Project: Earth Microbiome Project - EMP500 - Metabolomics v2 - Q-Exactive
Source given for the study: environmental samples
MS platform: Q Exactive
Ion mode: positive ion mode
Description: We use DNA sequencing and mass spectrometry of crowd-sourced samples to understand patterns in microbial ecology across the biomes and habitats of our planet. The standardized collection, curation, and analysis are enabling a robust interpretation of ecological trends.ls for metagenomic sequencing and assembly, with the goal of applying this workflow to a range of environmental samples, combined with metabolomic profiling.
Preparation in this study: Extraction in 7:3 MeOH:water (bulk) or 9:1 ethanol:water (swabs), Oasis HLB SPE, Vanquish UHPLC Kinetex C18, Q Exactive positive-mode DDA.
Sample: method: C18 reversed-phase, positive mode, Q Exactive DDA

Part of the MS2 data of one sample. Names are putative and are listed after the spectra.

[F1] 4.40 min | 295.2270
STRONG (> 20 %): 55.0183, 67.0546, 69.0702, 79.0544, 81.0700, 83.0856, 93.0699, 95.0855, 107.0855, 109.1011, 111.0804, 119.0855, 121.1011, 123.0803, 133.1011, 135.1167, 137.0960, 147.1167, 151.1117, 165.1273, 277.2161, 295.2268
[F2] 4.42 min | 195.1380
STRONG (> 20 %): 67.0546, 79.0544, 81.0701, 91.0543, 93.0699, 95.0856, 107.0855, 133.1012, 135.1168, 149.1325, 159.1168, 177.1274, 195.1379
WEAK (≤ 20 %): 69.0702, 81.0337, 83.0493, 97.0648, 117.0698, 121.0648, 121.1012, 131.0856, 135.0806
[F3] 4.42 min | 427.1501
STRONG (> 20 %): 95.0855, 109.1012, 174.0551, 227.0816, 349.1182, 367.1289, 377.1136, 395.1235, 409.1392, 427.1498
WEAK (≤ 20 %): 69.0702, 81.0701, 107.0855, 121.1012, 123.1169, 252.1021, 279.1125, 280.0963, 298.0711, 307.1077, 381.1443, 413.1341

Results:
F1 (295.2270): Ion formula C18H31O3+; adduct and structure open.
Peak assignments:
  295.2268 = C18H31O3+ precursor
  277.2161 = C18H29O2+ (H2O lost)
  165.1273 = C11H17O+
  151.1117 = C10H15O+
  137.0960 = C9H13O+
  123.0803 = C8H11O+
  119.0855 = C9H11+
  111.0804 = C7H11O+
  109.1011 = C8H13+
  107.0855 = C8H11+
  95.0855 = C7H11+
  93.0699 = C7H9+
  83.0856 = C6H11+
  81.0700 = C6H9+
  79.0544 = C6H7+
  69.0702 = C5H9+
  67.0546 = C5H7+
  55.0183 = C3H3O+
F2 (195.1380): Ion formula C12H19O2+; adduct and structure open.
Peak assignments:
  195.1379 = C12H19O2+ precursor
  177.1274 = C12H17O+ (H2O lost)
  159.1168 = C12H15+ (2 H2O lost)
  149.1325 = C11H17+ (CH2O2 lost)
  135.0806 = C9H11O+ (C3H8O lost)
  131.0856 = C10H11+ (C2H8O2 lost)
  121.0648 = C8H9O+ (C4H10O lost)
  117.0698 = C9H9+ (C3H10O2 lost)
  107.0855 = C8H11+ (C4H8O2 lost)
  97.0648 = C6H9O+ (C6H10O lost)
  95.0856 = C7H11+
  93.0699 = C7H9+
  91.0543 = C7H7+
  83.0493 = C5H7O+
  81.0701 = C6H9+
  81.0337 = C5H5O+
  79.0544 = C6H7+
  69.0702 = C5H9+
  67.0546 = C5H7+
F3 (427.1501): C22H23N2O7+; most likely C22H22N2O7 as [M+H]+. No structure assigned.
Candidates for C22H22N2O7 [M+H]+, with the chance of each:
  COC(=O)C12CCC34CC(=O)C5CN(C(=O)CC3O)C4C51c1ccc3c(c1N2)OCO3 (0.10)
  something else (0.90)
Peak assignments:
  427.1498 = C22H23N2O7+ precursor
  413.1341 = C21H21N2O7+ (CH2 lost)
  409.1392 = C22H21N2O6+ (H2O lost)
  395.1235 = C21H19N2O6+ (CH4O lost)
  381.1443 = C21H21N2O5+ (CH2O2 lost)
  377.1136 = C21H17N2O5+ (CH6O2 lost)
  367.1289 = C20H19N2O5+ (C2H4O2 lost)
  349.1182 = C20H17N2O4+ (C2H6O3 lost)
  307.1077 = C18H15N2O3+
  298.0711 = C16H12NO5+
  280.0963 = C17H14NO3+
  279.1125 = C17H15N2O2+
  252.1021 = C16H14NO2+
  227.0816 = C13H11N2O2+
  174.0551 = C10H8NO2+
  123.1169 = C9H15+
  109.1012 = C8H13+
  107.0855 = C8H11+
  95.0855 = C7H11+
  81.0701 = C6H9+
  69.0702 = C5H9+
